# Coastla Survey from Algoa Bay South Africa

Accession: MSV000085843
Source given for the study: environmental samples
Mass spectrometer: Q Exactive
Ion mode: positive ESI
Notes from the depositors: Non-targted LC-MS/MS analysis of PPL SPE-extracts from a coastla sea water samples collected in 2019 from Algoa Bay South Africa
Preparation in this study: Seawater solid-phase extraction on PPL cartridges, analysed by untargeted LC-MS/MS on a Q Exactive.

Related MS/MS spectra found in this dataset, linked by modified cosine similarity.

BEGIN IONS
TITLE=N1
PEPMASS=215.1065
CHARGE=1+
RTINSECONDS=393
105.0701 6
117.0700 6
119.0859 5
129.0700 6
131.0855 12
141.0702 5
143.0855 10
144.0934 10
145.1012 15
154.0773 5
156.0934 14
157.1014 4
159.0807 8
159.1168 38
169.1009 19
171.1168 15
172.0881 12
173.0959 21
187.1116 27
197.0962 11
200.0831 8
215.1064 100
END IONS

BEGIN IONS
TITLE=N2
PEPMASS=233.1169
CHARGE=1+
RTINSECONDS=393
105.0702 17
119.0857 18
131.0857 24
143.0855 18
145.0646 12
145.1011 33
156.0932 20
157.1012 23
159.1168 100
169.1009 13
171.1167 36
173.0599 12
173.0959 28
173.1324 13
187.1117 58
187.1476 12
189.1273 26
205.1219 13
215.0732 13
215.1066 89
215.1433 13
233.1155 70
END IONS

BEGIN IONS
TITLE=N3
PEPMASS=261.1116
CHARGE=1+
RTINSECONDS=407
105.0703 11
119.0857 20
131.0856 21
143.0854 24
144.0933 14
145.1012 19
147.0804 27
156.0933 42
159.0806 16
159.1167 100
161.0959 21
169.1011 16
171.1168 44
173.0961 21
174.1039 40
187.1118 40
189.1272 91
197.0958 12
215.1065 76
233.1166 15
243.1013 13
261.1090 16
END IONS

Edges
N3 vs N2: delta m/z 27.9948, +CO
N2 vs N1: delta m/z 18.0104, +H2O

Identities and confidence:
N2: C14H16O3, [M+H]+: fraxinellone or an isomer (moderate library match). CC1=C2C(=O)OC(c3ccoc3)C2(C)CCC1. Class: Organoheterocyclic compounds / Isobenzofurans.
N3: Composition C15H17O4+; not identified further.
N1: Composition C14H15O2+; not identified further. Possibly an in-source product of N2.
